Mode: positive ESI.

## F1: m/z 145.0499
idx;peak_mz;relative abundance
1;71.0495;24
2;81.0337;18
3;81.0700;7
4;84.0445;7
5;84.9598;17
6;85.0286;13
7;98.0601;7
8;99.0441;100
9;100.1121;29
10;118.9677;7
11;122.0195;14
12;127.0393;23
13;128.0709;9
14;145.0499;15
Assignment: The ion is C6H9O4+. Eluted at 88 s.
Annotated peaks: 145.0499 C6H9O4+ (precursor) | 127.0393 C6H7O3+ loss of H2O | 99.0441 C5H7O2+ loss of CH2O2 | 85.0286 C4H5O2+ loss of C2H4O2 | 81.0337 C5H5O+ loss of CH2O2 + H2O | 71.0495 C4H7O+ loss of C2H2O3

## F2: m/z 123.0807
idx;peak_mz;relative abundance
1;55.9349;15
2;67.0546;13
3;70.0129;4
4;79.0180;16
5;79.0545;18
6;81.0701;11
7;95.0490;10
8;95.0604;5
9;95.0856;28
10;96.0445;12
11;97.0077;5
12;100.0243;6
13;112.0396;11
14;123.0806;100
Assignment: C8H11O+; most likely C8H10O as [M+H]+. No structure assigned. Eluted at 97 s.
Annotated peaks: 123.0806 C8H11O+ (precursor) | 95.0856 C7H11+ loss of CO | 95.0490 C6H7O+ loss of C2H4 | 81.0701 C6H9+ loss of C2H2O | 79.0545 C6H7+ loss of C2H4O | 79.0180 C5H3O+ loss of C3H8 | 67.0546 C5H7+ loss of C3H4O

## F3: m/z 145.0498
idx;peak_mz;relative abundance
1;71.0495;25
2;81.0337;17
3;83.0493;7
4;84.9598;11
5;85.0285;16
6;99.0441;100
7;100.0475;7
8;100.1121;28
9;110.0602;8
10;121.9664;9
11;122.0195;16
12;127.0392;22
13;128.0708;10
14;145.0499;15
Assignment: The ion is C6H9O4+. Eluted at 109 s.
Annotated peaks: 145.0499 C6H9O4+ (precursor) | 127.0392 C6H7O3+ loss of H2O | 99.0441 C5H7O2+ loss of CH2O2 | 85.0285 C4H5O2+ loss of C2H4O2 | 83.0493 C5H7O+ loss of CH2O3 | 81.0337 C5H5O+ loss of CH2O2 + H2O | 71.0495 C4H7O+ loss of C2H2O3

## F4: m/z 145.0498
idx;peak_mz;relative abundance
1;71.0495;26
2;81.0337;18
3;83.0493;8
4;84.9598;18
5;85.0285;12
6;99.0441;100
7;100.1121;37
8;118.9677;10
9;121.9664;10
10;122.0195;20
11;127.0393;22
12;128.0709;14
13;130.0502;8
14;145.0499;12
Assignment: The ion is C6H9O4+. Eluted at 119 s.
Annotated peaks: 145.0499 C6H9O4+ (precursor) | 127.0393 C6H7O3+ loss of H2O | 99.0441 C5H7O2+ loss of CH2O2 | 85.0285 C4H5O2+ loss of C2H4O2 | 83.0493 C5H7O+ loss of CH2O3 | 81.0337 C5H5O+ loss of CH2O2 + H2O | 71.0495 C4H7O+ loss of C2H2O3

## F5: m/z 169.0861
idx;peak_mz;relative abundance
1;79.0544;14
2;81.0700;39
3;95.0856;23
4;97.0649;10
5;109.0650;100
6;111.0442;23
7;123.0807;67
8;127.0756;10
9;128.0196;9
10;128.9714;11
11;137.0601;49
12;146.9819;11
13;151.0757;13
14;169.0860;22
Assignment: The ion is C9H13O3+. Eluted at 132 s.
Annotated peaks: 169.0860 C9H13O3+ (precursor) | 151.0757 C9H11O2+ loss of H2O | 137.0601 C8H9O2+ loss of CH4O | 127.0756 C7H11O2+ loss of C2H2O | 123.0807 C8H11O+ loss of CH2O2 | 111.0442 C6H7O2+ loss of C3H6O | 109.0650 C7H9O+ loss of C2H4O2 | 97.0649 C6H9O+ loss of C3H4O2 | 95.0856 C7H11+ loss of C2H2O3 | 81.0700 C6H9+ loss of C3H4O3 | 79.0544 C6H7+ loss of C3H6O3

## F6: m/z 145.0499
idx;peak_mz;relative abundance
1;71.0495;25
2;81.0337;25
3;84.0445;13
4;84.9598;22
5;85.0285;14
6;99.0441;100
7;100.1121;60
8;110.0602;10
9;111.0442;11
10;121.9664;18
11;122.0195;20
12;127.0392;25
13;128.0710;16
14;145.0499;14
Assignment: The ion is C6H9O4+. Eluted at 133 s.
Annotated peaks: 145.0499 C6H9O4+ (precursor) | 127.0392 C6H7O3+ loss of H2O | 99.0441 C5H7O2+ loss of CH2O2 | 85.0285 C4H5O2+ loss of C2H4O2 | 81.0337 C5H5O+ loss of CH2O2 + H2O | 71.0495 C4H7O+ loss of C2H2O3

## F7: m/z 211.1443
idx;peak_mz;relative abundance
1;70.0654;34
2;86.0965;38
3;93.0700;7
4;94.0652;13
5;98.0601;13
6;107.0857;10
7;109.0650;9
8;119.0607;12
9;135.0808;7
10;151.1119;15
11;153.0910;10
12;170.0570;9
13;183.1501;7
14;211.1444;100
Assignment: The ion is C11H19N2O2+. Eluted at 152 s.
Annotated peaks: 211.1444 C11H19N2O2+ (precursor) | 183.1501 C10H19N2O+ loss of CO | 153.0910 C9H13O2+ loss of C2H6N2 | 151.1119 C10H15O+ loss of CH4N2O | 135.0808 C9H11O+ loss of C2H8N2O | 109.0650 C7H9O+ loss of C4H10N2O | 107.0857 C8H11+ loss of C3H8N2O2 | 98.0601 C5H8NO+ loss of C6H11NO | 94.0652 C6H8N+ loss of C5H11NO2 | 93.0700 C7H9+ loss of C4H10N2O2 | 86.0965 C5H12N+ loss of C6H7NO2 | 70.0654 C4H8N+ loss of C7H11NO2

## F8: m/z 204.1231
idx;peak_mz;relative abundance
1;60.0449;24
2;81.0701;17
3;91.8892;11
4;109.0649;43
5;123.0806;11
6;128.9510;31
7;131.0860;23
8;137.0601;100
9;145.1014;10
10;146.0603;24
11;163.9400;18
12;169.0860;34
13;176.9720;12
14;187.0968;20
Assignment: The ion is C9H18NO4+. Eluted at 160 s.
Annotated peaks: 187.0968 C9H15O4+ loss of NH3 | 169.0860 C9H13O3+ loss of H2O + NH3 | 137.0601 C8H9O2+ loss of CH9NO2 | 123.0806 C8H11O+ loss of CH7NO3 | 109.0649 C7H9O+ loss of C2H9NO3 | 81.0701 C6H9+ loss of C3H9NO4

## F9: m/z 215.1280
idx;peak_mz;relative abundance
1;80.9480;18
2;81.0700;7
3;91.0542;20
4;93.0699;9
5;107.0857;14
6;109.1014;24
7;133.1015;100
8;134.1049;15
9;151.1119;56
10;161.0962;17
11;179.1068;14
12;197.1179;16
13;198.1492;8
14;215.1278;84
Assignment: C11H19O4+; most likely C11H18O4 as [M+H]+. No structure assigned. Eluted at 166 s.
Annotated peaks: 215.1278 C11H19O4+ (precursor) | 197.1179 C11H17O3+ loss of H2O | 179.1068 C11H15O2+ loss of 2 H2O | 161.0962 C11H13O+ loss of 3 H2O | 151.1119 C10H15O+ loss of CH2O2 + H2O | 133.1015 C10H13+ loss of CH6O4 | 109.1014 C8H13+ loss of C3H6O4 | 107.0857 C8H11+ loss of C3H8O4 | 93.0699 C7H9+ loss of C4H10O4 | 91.0542 C7H7+ loss of C4H12O4 | 81.0700 C6H9+ loss of C5H10O4

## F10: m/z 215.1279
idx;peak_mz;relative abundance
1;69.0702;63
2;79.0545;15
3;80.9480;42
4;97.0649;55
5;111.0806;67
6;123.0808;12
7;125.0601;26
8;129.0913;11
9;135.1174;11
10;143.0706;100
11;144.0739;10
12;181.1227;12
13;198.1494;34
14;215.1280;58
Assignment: The ion is C11H19O4+. Eluted at 194 s.
Annotated peaks: 215.1280 C11H19O4+ (precursor) | 143.0706 C7H11O3+ loss of C4H8O | 135.1174 C10H15+ loss of CH4O4 | 129.0913 C7H13O2+ loss of C4H6O2 | 125.0601 C7H9O2+ loss of C4H10O2 | 123.0808 C8H11O+ loss of C3H8O3 | 111.0806 C7H11O+ loss of C4H8O3 | 97.0649 C6H9O+ loss of C5H10O3 | 79.0545 C6H7+ loss of C5H12O4 | 69.0702 C5H9+ loss of C6H10O4

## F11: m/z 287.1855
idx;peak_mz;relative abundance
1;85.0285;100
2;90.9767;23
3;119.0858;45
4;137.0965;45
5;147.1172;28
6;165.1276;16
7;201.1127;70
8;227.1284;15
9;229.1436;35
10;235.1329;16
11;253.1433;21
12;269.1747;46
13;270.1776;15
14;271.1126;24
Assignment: C15H27O5+; most likely C15H26O5 as [M+H]+. No structure assigned. Eluted at 198 s.
Annotated peaks: 269.1747 C15H25O4+ loss of H2O | 253.1433 C14H21O4+ loss of CH6O | 235.1329 C14H19O3+ loss of CH8O2 | 229.1436 C12H21O4+ loss of C3H6O | 227.1284 C12H19O4+ loss of C3H8O | 201.1127 C10H17O4+ loss of C5H10O | 165.1276 C11H17O+ loss of C4H10O4 | 147.1172 C11H15+ loss of C4H12O5 | 137.0965 C9H13O+ loss of C6H14O4 | 119.0858 C9H11+ loss of C6H16O5 | 85.0285 C4H5O2+

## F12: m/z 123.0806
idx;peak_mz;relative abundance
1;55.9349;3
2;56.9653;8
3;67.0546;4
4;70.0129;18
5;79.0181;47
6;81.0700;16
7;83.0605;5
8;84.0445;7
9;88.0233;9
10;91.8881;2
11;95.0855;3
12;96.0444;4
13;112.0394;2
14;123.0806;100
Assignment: The ion is C8H11O+. Possibly formed in the source. Eluted at 205 s.
Annotated peaks: 123.0806 C8H11O+ (precursor) | 95.0855 C7H11+ loss of CO | 81.0700 C6H9+ loss of C2H2O | 79.0181 C5H3O+ loss of C3H8 | 67.0546 C5H7+ loss of C3H4O

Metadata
Species: Homo sapiens
MS platform: Q Exactive
Study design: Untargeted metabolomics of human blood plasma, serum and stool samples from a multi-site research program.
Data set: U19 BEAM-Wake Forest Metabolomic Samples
Tags: Serum, Plasma, Fecal
